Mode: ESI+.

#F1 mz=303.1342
strong (>30%): 257.1294 [C15H17N2O2+ (CH2O2 lost)] 285.1244 [C16H17N2O3+ (H2O lost)]
medium (5-30%): 243.1138 [C14H15N2O2+ (C2H4O2 lost)] 115.0760 [C6H11O2+ (C10H8N2O2 lost)] 203.1440 [C14H19O+ (C2N2O3 lost)] 229.1347 [C14H17N2O+ (C2H2O3 lost)] 285.0788 188.0713 [C11H10NO2+ (C5H9NO2 lost)] 86.0973 [C5H12N+] 159.1176 [C12H15+ (C4H4N2O4 lost)]
C16H19N2O4+; most likely C16H18N2O4 as [M+H]+. No structure assigned. Elutes at 12.2 min.

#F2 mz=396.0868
strong (>30%): 236.0382 [C11H10NO3S+ (C5H8N2O4 lost)]
medium (5-30%): 379.0608 [C16H15N2O7S+ (NH3 lost)] 109.0655 [C7H9O+] 95.0499 [C6H7O+] 81.0707 [C6H9+] 109.1019 [C8H13+] 282.0437 [C12H12NO5S+ (C4H6N2O2 lost)] 351.0653 [C15H15N2O6S+ (CH3NO lost)] 95.0863 [C7H11+] 70.0661 [C4H8N+]
Best formula C16H17N3O7S as [M+H]+; not identified further. Elutes at 12.2 min.

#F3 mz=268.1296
strong (>30%): 222.1245 [C11H16N3O2+ (CH2O2 lost)] 151.0507 [C7H7N2O2+ (C5H11NO2 lost)] 268.1302 [C12H18N3O4+ precursor]
medium (5-30%): 124.0763 [C7H10NO+ (C5H8N2O3 lost)] 250.0542 223.0544 169.0614 [C7H9N2O3+ (C5H9NO lost)] 172.0067 232.1340 250.1454
C12H18N3O4+; most likely C12H17N3O4 as [M+H]+. No structure assigned. Likely class: Carboxylic acids and derivatives. Elutes at 12.2 min.

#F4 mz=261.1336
strong (>30%): 197.1177 [C11H17O3+ (CH2O2 + H2O lost)] 179.1072 [C11H15O2+ (CH6O4 lost)]
medium (5-30%): 133.1015 [C10H13+ (C2H8O6 lost)] 153.0914 [C9H13O2+ (C3H8O4 lost)] 127.1123 [C8H15O+ (C4H6O5 lost)] 125.0965 [C8H13O+ (C4H8O5 lost)] 151.1122 [C10H15O+ (C2H6O5 lost)] 161.0965 [C11H13O+ (CH8O5 lost)] 171.1021 [C9H15O3+ (C3H6O3 lost)] 215.1283 [C11H19O4+ (CH2O2 lost)]
C12H21O6+; most likely C12H20O6 as [M+H]+. No structure assigned. Elutes at 12.2 min.
Candidates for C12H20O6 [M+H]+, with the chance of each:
- O=C(O)CCCCCCCC(=O)CC(O)C(=O)O (in silico): 7%
- 8-[(2S,4S)-2,4-dihydroxy-3-oxooxolan-2-yl]octanoic acid, O=C(O)CCCCCCCC1(O)OCC(O)C1=O: 4%
- none of these: 89%

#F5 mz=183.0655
strong (>30%): 123.0446 [C7H7O2+ (C2H4O2 lost)] 95.0499 [C6H7O+ (C3H4O3 lost)] 155.0707 [C8H11O3+ (CO lost)]
medium (5-30%): 123.0809 140.0472 [C7H8O3+•] 183.0660 [C9H11O4+ precursor] 165.0915 95.0862 [C7H11+ (C2O4 lost)] 123.1173 137.0965
C9H11O4+; most likely C9H10O4 as [M+H]+. No structure assigned. Elutes at 12.2 min.
Candidates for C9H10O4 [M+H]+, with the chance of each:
- Syringaldehyde, COc1cc(C=O)cc(OC)c1O: 28%
- 5-hydroxy-2,4-dimethoxybenzaldehyde, COc1cc(OC)c(C=O)cc1O: 3%
- 4-hydroxy-2,5-dimethoxybenzaldehyde, COc1cc(C=O)c(OC)cc1O: 3%
- none of these: 66%

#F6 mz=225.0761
strong (>30%): 207.0658 [C11H11O4+ (H2O lost)] 175.0395 [C10H7O3+ (CH6O2 lost)]
medium (5-30%): 147.0445 [C9H7O2+ (C2H6O3 lost)] 119.0497 [C8H7O+ (C3H6O4 lost)] 207.1134 192.0423 179.1071 161.0966 179.0711 [C10H11O3+ (CH2O2 lost)]
weak (<5%): 207.1387
Tentative: Sinapic acid (C11H12O5, [M+H]+), COc1cc(C=CC(=O)O)cc(OC)c1O, or a close isomer. Class: Phenylpropanoids and polyketides / Cinnamic acids and derivatives. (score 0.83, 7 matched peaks). Elutes at 12.2 min.

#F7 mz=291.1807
strong (>30%): 173.1329 [C13H17+ (CH10O6 lost)] 227.0821 209.1542 [C13H21O2+ (CH6O4 lost)] 130.0656 245.0928 191.1436 [C13H19O+ (CH8O5 lost)] 219.1386 [C14H19O2+ (H8O4 lost)] 159.0921 95.0862 [C7H11+ (C7H16O6 lost)] 237.1490 [C14H21O3+ (3 H2O lost)]
C14H27O6+; most likely C14H26O6 as [M+H]+. No structure assigned. Elutes at 12.2 min.
Candidates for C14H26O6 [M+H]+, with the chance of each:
- O=C(O)CC(O)CCCCCCCCC(O)CC(=O)O (in silico): 7%
- none of these: 93%

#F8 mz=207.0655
strong (>30%): 175.0396 [C10H7O3+ (CH4O lost)] 207.0659 [C11H11O4+ precursor] 147.0446 [C9H7O2+ (C2H4O2 lost)] 119.0497 [C8H7O+ (C3H4O3 lost)]
medium (5-30%): 73.0657 192.0424 [C10H8O4+•] 91.0550 [C7H7+ (C4H4O4 lost)] 161.0966
weak (<5%): 157.0402 59.0502
Ion formula C11H11O4+; adduct and structure open. Likely class: Cinnamic acids and derivatives. Elutes at 12.2 min.

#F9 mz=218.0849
strong (>30%): 61.0116 [C2H5S+ (C7H11NO3 lost)] 170.0817 [C8H12NO3+ (CH4S lost)] 172.0795 [C8H14NOS+ (CH2O2 lost)] 218.0853 [C9H16NO3S+ precursor] 124.0762 [C7H10NO+ (C2H6O2S lost)]
medium (5-30%): 152.0711 [C8H10NO2+ (CH6OS lost)] 173.0817 104.0535 [C4H10NS+ (C5H6O3 lost)] 144.0659 [C6H10NO3+ (C3H6S lost)] 155.0709 [C8H11O3+ (CH5NS lost)]
C9H16NO3S+; most likely C9H15NO3S as [M+H]+. No structure assigned. Elutes at 12.2 min.

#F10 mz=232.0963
strong (>30%): 186.0918 [C12H12NO+ (CH2O2 lost)]
medium (5-30%): 117.0374 184.0976 131.0496 [C9H7O+ (C4H7NO2 lost)]
weak (<5%): 103.0549 [C8H7+ (C5H7NO3 lost)] 109.1018 204.1026 120.0813 107.0498 184.0768
Ion formula C13H14NO3+; adduct and structure open. Likely class: Carboxylic acids and derivatives. Elutes at 12.2 min.
Candidates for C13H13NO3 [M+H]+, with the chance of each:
- 2-(furan-2-ylamino)-3-phenylpropanoic acid, O=C(O)C(Cc1ccccc1)Nc1ccco1: 8%
- O=C(O)C(Cc1ccccc1)N1CC=CC1=O (in silico): 4%
- none of these: 88%

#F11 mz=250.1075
strong (>30%): 186.0918 [C12H12NO+ (CH2O2 + H2O lost)]
medium (5-30%): 177.0915 [C11H13O2+ (C2H3NO2 lost)] 204.1024 [C12H14NO2+ (CH2O2 lost)]
weak (<5%): 178.0949 231.1386
Best ion formula, uncertain: C13H16NO4+. Elutes at 12.3 min.

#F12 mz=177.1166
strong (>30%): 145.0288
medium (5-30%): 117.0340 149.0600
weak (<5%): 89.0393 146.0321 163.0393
Not annotated. Elutes at 12.3 min.

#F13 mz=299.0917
strong (>30%): 299.0918 [C17H15O5+ precursor] 281.0814 [C17H13O4+ (H2O lost)]
medium (5-30%): 135.0808 [C9H11O+ (C8H4O4 lost)] 69.0344 [C4H5O+] 129.0550 [C6H9O3+ (C11H6O2 lost)] 189.0551 [C11H9O3+ (C6H6O2 lost)] 107.0861 266.0579 [C16H10O4+•] 111.0446 [C6H7O2+ (C11H8O3 lost)] 253.0862 [C16H13O3+ (CH2O2 lost)]
C17H15O5+; most likely C17H14O5 as [M+H]+. No structure assigned. Elutes at 12.3 min.

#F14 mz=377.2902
strong (>30%): 95.0498 [C6H7O+] 85.0656 [C5H9O+]
medium (5-30%): 81.0707 [C6H9+] 109.1018 [C8H13+] 95.0862 [C7H11+] 123.1174 [C9H15+] 93.0706 [C7H9+] 107.0862 [C8H11+] 135.1173 [C10H15+] 109.0655 [C7H9O+]
Ion formula C20H41O6+; adduct and structure open. This ion alone may not settle the call. Elutes at 12.3 min.

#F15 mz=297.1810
strong (>30%): 70.0660 [C4H8N+] 154.1230 [C9H16NO+ (C6H9NO3 lost)] 182.1182 [C10H16NO2+ (C5H9NO2 lost)]
medium (5-30%): 234.1244 233.1311 167.0457 [C7H7N2O3+ (C8H18O lost)]
weak (<5%): 280.1302 261.1514
C15H25N2O4+; most likely C15H24N2O4 as [M+H]+. No structure assigned. Elutes at 12.3 min.

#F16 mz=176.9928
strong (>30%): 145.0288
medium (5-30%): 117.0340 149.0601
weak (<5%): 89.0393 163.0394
Not annotated. Elutes at 12.3 min.

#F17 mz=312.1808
strong (>30%): 276.1604 [C16H22NO3+ (2 H2O lost)] 258.1496 [C16H20NO2+ (3 H2O lost)] 312.1820 [C16H26NO5+ precursor] 178.0867 [C10H12NO2+ (C6H14O3 lost)] 208.1339 [C12H18NO2+ (C4H8O3 lost)] 81.0707 [C6H9+] 99.0811 [C6H11O+] 275.2014 266.1759 [C15H24NO3+ (CH2O2 lost)] 276.2049
Ion formula C16H26NO5+; adduct and structure open. Elutes at 12.3 min.

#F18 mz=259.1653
strong (>30%): 86.0972 [C5H12N+ (C7H11NO4 lost)] 132.1024 [C6H14NO2+ (C6H9NO2 lost)]
medium (5-30%): 128.0711 [C6H10NO2+ (C6H13NO2 lost)] 100.0764 [C5H10NO+ (C7H13NO3 lost)] 143.1183 [C7H15N2O+ (C5H8O3 lost)] 156.1389 [C9H18NO+ (C3H5NO3 lost)] 95.0863 [C7H11+ (C5H12N2O4 lost)] 69.0708 [C5H9+ (C7H14N2O4 lost)] 121.1017 [C9H13+ (C3H10N2O4 lost)] 71.0500 [C4H7O+ (C8H16N2O3 lost)]
C12H23N2O4+; most likely C12H22N2O4 as [M+H]+. No structure assigned. Likely class: Carboxylic acids and derivatives. Elutes at 12.3 min.

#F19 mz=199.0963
strong (>30%): 135.0810 [C9H11O+ (CH2O2 + H2O lost)] 111.0447 [C6H7O2+ (C4H8O2 lost)] 140.0473 [C7H8O3+•] 163.0759 [C10H11O2+ (2 H2O lost)] 69.0708 [C5H9+ (C5H6O4 lost)] 93.0706 [C7H9+ (C3H6O4 lost)] 107.0863 [C8H11+ (C2H4O4 lost)] 153.0919 [C9H13O2+ (CH2O2 lost)]
medium (5-30%): 139.0759 [C8H11O2+ (C2H4O2 lost)] 111.1175 [C8H15+ (C2O4 lost)]
Ion formula C10H15O4+; adduct and structure open. Elutes at 12.3 min.

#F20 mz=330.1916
strong (>30%): 86.0609 [C4H8NO+] 191.1073 181.1229 [C11H17O2+ (C5H11NO4 lost)] 227.1282 [C12H19O4+ (C4H9NO2 lost)] 163.1122 [C11H15O+ (C5H13NO5 lost)]
medium (5-30%): 276.1606 [C16H22NO3+ (3 H2O lost)] 81.0707 [C6H9+] 312.1822 [C16H26NO5+ (H2O lost)] 111.0447 [C6H7O2+] 209.1178 [C12H17O3+ (C4H11NO3 lost)]
C16H28NO6+; most likely C16H27NO6 as [M+H]+. No structure assigned. Likely class: Carboxylic acids and derivatives. Elutes at 12.3 min.

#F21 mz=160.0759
strong (>30%): 118.0657 [C8H8N+ (C2H2O lost)] 160.0762 [C10H10NO+ precursor] 132.0813 [C9H10N+ (CO lost)]
weak (<5%): 113.9643 131.0735 133.0289 119.0692
Ion formula C10H10NO+; adduct and structure open. Likely class: Indoles and derivatives. Possibly formed in the source. Elutes at 12.3 min.

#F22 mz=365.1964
strong (>30%): 301.1805 [C19H25O3+ (CH2O2 + H2O lost)] 271.1700 [C18H23O2+ (C2H6O4 lost)] 283.1700 [C19H23O2+ (CH6O4 lost)] 243.1749 [C17H23O+ (C3H6O5 lost)] 255.1750 [C18H23O+ (C2H6O5 lost)] 237.1644 [C18H21+ (C2H8O6 lost)]
medium (5-30%): 239.1800 [C18H23+ (C2H6O6 lost)] 143.0860 [C11H11+] 157.1016 [C12H13+] 257.1907 [C18H25O+ (C2H4O5 lost)]
C20H29O6+; most likely C20H28O6 as [M+H]+. No structure assigned. Elutes at 12.3 min.
Candidates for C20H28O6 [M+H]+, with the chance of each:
- gibberellin A44 diacid, C=C1CC23CC1(O)CCC2C1(CO)CCCC(C)(C(=O)O)C1C3C(=O)O: 14%
- none of these: 86%

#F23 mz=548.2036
strong (>30%): 136.0761 [C8H10NO+] 357.1455 [C19H21N2O5+ (C10H9NO3 lost)] 269.1294 [C16H17N2O2+] 315.1350 [C17H19N2O4+]
medium (5-30%): 311.1401 [C18H19N2O3+] 385.1406 [C20H21N2O6+ (C9H9NO2 lost)] 461.1727 [C26H25N2O6+ (C3H5NO2 lost)] 339.1351 [C19H19N2O4+] 298.1085 [C17H16NO4+] 433.1776 [C25H25N2O5+ (C4H5NO3 lost)]
C29H30N3O8+; most likely C29H29N3O8 as [M+H]+. No structure assigned. Likely class: Carboxylic acids and derivatives. Elutes at 12.3 min.
Candidates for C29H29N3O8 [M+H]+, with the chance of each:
- CC(=O)NC1Cc2ccc(cc2)Oc2cc(ccc2O)CC(C(=O)O)N=C(O)C(Cc2ccc(O)cc2)N=C1O: 18%
- CC(=O)NC1Cc2cccc(c2)Oc2cc(ccc2O)CC(C(=O)O)NC(=O)C(Cc2ccc(O)cc2)NC1=O: 15%
- none of these: 67%

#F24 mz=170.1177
strong (>30%): 111.0810 [C7H11O+ (C2H5NO lost)] 125.0966 [C8H13O+ (CH3NO lost)] 170.1180 [C9H16NO2+ precursor]
medium (5-30%): 93.0706 [C7H9+ (C2H7NO2 lost)] 107.0862 [C8H11+ (CH5NO2 lost)] 83.0863 [C6H11+ (C3H5NO2 lost)] 100.0400 [C4H6NO2+ (C5H10 lost)] 153.0915 [C9H13O2+ (NH3 lost)] 69.0708 [C5H9+ (C4H7NO2 lost)] 55.0552 [C4H7+ (C5H9NO2 lost)]
Ion formula C9H16NO2+; adduct and structure open. Elutes at 12.4 min.

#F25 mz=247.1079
strong (>30%): 188.0712 [C11H10NO2+ (C2H5NO lost)] 159.0922 [C10H11N2+ tryptophan immonium] 201.1030 [C12H13N2O+ (CH2O2 lost)]
medium (5-30%): 120.0814 130.0657 [C9H8N+ indolylmethyl (quinolinium)] 187.0875 [C11H11N2O+ (C2H4O2 lost)] 146.0606 [C9H8NO+ (C4H7NO2 lost)] 72.0817 205.0981 [C11H13N2O2+ (C2H2O lost)] 147.1173
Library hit: N-Acetyltryptophan; C13H14N2O3; [M+H]+; CC(=O)NC(Cc1c[nH]c2ccccc12)C(=O)O. Class: Organic acids and derivatives / Carboxylic acids and derivatives. Elutes at 12.4 min.

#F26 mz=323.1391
strong (>30%): 132.0812 [C9H10N+ (C10H9NO3 lost)] 220.1127 [C16H14N+ (C3H5NO3 lost)] 178.0869 [C10H12NO2+ (C9H7NO lost)]
medium (5-30%): 305.1295 [C19H17N2O2+ (H2O lost)] 277.1343 [C18H17N2O+ (CH2O2 lost)] 95.0499 [C6H7O+] 130.0657 [C9H8N+ (C10H11NO3 lost)] 91.0550 [C7H7+]
weak (<5%): 259.1236
C19H19N2O3+; most likely C19H18N2O3 as [M+H]+. No structure assigned. Elutes at 12.4 min.
Candidates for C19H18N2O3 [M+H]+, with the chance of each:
- O=C(CNC(Cc1ccccc1)C(=O)O)c1c[nH]c2ccccc12 (in silico): 19%
- none of these: 81%

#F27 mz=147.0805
strong (>30%): 147.0809 [C10H11O+ precursor] 129.0704 [C10H9+ (H2O lost)] 71.0501 [C4H7O+ (C6H4 lost)] 119.0861 [C9H11+ (CO lost)] 129.0914
medium (5-30%): 91.0550 [C7H7+ (C3H4O lost)] 84.0817 119.0498 [C8H7O+ (C2H4 lost)] 120.0450 105.0705 [C8H9+ (C2H2O lost)]
Formula only (level 4): ion C10H11O+; adduct uncertain. Elutes at 12.4 min.

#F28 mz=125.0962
strong (>30%): 125.0966 [C8H13O+ precursor] 107.0862 [C8H11+ (H2O lost)] 79.0551 [C6H7+ (C2H6O lost)]
medium (5-30%): 83.0500 [C5H7O+ (C3H6 lost)] 97.0655 [C6H9O+ (C2H4 lost)] 55.0553 [C4H7+ (C4H6O lost)] 81.0707 [C6H9+ (C2H4O lost)] 69.0344 [C4H5O+ (C4H8 lost)] 83.0863 [C6H11+ (C2H2O lost)] 54.0349
Ion formula C8H13O+; adduct and structure open. Possibly an in-source product of F24. Elutes at 12.4 min.

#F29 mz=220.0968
strong (>30%): 174.0920 [C11H12NO+ (CH2O2 lost)] 220.0974 [C12H14NO3+ precursor]
medium (5-30%): 105.0706 [C8H9+ (C4H5NO3 lost)] 146.0969 [C10H12N+ (C2H2O3 lost)] 130.0657 [C9H8N+ (C3H6O3 lost)] 156.0813 [C11H10N+ (CH2O2 + H2O lost)] 107.0498 [C7H7O+ (C5H7NO2 lost)] 120.0813 [C8H10N+ (C4H4O3 lost)] 174.1575 131.0496 [C9H7O+ (C3H7NO2 lost)]
Ion formula C12H14NO3+; adduct and structure open. Likely class: Carboxylic acids and derivatives. Elutes at 12.4 min.

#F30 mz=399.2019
strong (>30%): 317.1757 [C19H25O4+ (CH6O4 lost)] 289.1803 [C18H25O3+ (C2H6O5 lost)] 271.1697 [C18H23O2+ (C2H8O6 lost)]
medium (5-30%): 345.1705 [C20H25O5+ (3 H2O lost)] 299.1653 [C19H23O3+ (CH8O5 lost)] 119.0859 [C9H11+] 245.1904 [C17H25O+ (C3H6O7 lost)] 243.1748 [C17H23O+ (C3H8O7 lost)] 363.1810 [C20H27O6+ (2 H2O lost)] 227.1796
C20H31O8+; most likely C20H30O8 as [M+H]+. No structure assigned. Elutes at 12.4 min.

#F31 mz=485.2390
strong (>30%): 161.0965 [C11H13O+] 165.0914 [C10H13O2+] 137.0965 [C9H13O+] 207.1022 [C12H15O3+]
medium (5-30%): 189.0916 [C12H13O2+] 147.0808 [C10H11O+] 179.1072 [C11H15O2+] 107.0497 [C7H7O+] 109.1017 [C8H13+] 225.1126 [C12H17O4+]
Ion formula C24H37O10+; adduct and structure open. Elutes at 12.4 min.

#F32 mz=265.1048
strong (>30%): 191.0710 [C11H11O3+ (CH7NaO2 lost)] 265.1052 [C12H18NaO5+ precursor] 175.0760 [C11H11O2+ (CH7NaO3 lost)] 97.1019 [C7H13+ (C5H5NaO5 lost)] 219.0658 107.0862 [C8H11+ (C4H7NaO5 lost)] 133.1016 [C10H13+ (C2H5NaO5 lost)] 159.0446 [C10H7O2+ (C2H11NaO3 lost)] 81.0707 [C6H9+ (C6H9NaO5 lost)] 247.1335
Ion formula C12H18NaO5+; adduct and structure open. This ion alone may not settle the call. Elutes at 12.5 min.

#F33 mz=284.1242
strong (>30%): 284.1250 [C12H18N3O5+ precursor] 238.1194 [C11H16N3O3+ (CH2O2 lost)] 179.0821 [C9H11N2O2+ (C3H7NO3 lost)]
medium (5-30%): 266.1149 [C12H16N3O4+ (H2O lost)] 197.0929 [C9H13N2O3+ (C3H5NO2 lost)] 222.1244 [C11H16N3O2+ (CH2O3 lost)] 126.0918 [C7H12NO+ (C5H6N2O4 lost)] 151.0870 [C8H11N2O+ (C4H7NO4 lost)] 70.0660 [C4H8N+] 123.0810 [C8H11O+ (C4H7N3O4 lost)]
C12H18N3O5+; most likely C12H17N3O5 as [M+H]+. No structure assigned. Elutes at 12.5 min.

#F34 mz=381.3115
strong (>30%): 72.0816 [C4H10N+] 89.1080 [C4H13N2+] 363.3014 [C22H39N2O2+ (H2O lost)] 346.2747 [C22H36NO2+ (H2O + NH3 lost)]
medium (5-30%): 317.1757 271.1701 289.1806 229.1956 119.0860 [C9H11+] 95.0862 [C7H11+]
C22H41N2O3+; most likely C22H40N2O3 as [M+H]+. No structure assigned. Elutes at 12.5 min.
Candidates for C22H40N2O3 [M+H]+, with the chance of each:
- CCCCCC(O)C=CC1CCC(=O)C1CCCCC(=O)NCCCCN (in silico): 11%
- none of these: 89%

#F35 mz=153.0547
strong (>30%): 135.0445 [C8H7O2+ (H2O lost)] 111.0810 93.0706
medium (5-30%): 95.0499 [C6H7O+ (C2H2O2 lost)] 153.0552 [C8H9O3+ precursor] 125.0602 [C7H9O2+ (CO lost)] 107.0862 111.0447 [C6H7O2+ (C2H2O lost)] 97.0291 [C5H5O2+ (C3H4O lost)] 93.0343 [C6H5O+ (C2H4O2 lost)]
Ion formula C8H9O3+; adduct and structure open. Elutes at 12.5 min.

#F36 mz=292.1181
strong (>30%): 177.0552 [C10H9O3+ (C5H9NO2 lost)] 86.0972 [C5H12N+]
medium (5-30%): 132.1024 104.0535 116.0712 [C5H10NO2+ (C10H8O3 lost)] 145.0289 [C9H5O2+ (C6H13NO3 lost)] 87.1005 133.1063
weak (<5%): 109.0654 [C7H9O+ (C8H9NO4 lost)] 257.1393
C15H18NO5+; most likely C15H17NO5 as [M+H]+. No structure assigned. Elutes at 12.5 min.
Candidates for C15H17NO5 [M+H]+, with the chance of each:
- COc1cc(C=CC(=O)N2CCCC2C(=O)O)ccc1O: 31%
- none of these: 69%

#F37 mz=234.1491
strong (>30%): 234.1492 [C14H20NO2+ precursor] 216.1389 [C14H18NO+ (H2O lost)]
medium (5-30%): 192.1389 [C12H18NO+ (C2H2O lost)] 176.1075 [C11H14NO+ (C3H6O lost)] 148.0761 [C9H10NO+ (C5H10O lost)] 201.1155 [C13H15NO+•] 87.0448 [C4H7O2+ (C10H13N lost)]
weak (<5%): 217.1082 59.0501 [C3H7O+ (C11H13NO lost)] 188.1081 [C12H14NO+ (C2H6O lost)]
Ion formula C14H20NO2+; adduct and structure open. Elutes at 12.5 min.

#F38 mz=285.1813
strong (>30%): 126.0917 [C7H12NO+ (C7H13NO3 lost)] 70.0660 [C4H8N+] 154.0866 [C8H12NO2+ (C6H13NO2 lost)]
medium (5-30%): 116.0711 [C5H10NO2+ (C9H15NO2 lost)] 142.1230 [C8H16NO+ (C6H9NO3 lost)]
weak (<5%): 140.1073 [C8H14NO+ (C6H11NO3 lost)] 86.0972 121.0654 165.0915 123.0809
C14H25N2O4+; most likely C14H24N2O4 as [M+H]+. No structure assigned. Likely class: Carboxylic acids and derivatives. Elutes at 12.5 min.
Candidates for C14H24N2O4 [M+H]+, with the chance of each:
- CCC(=O)NC(C(=O)N1CCCC1C(=O)O)C(C)CC (in silico): 9%
- CCC(=O)NC(CC(C)C)C(=O)N1CCCC1C(=O)O (in silico): 4%
- none of these: 87%

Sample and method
Organism: Mus musculus
Acquired on: Q-Exactive
Study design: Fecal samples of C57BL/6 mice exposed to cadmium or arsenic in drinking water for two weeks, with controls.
Strain: C57BL/6
Method: nanoLC Q-Exactive positive DDA
Material: feces
Time: 2 weeks exposure
Medium: drinking water
Study: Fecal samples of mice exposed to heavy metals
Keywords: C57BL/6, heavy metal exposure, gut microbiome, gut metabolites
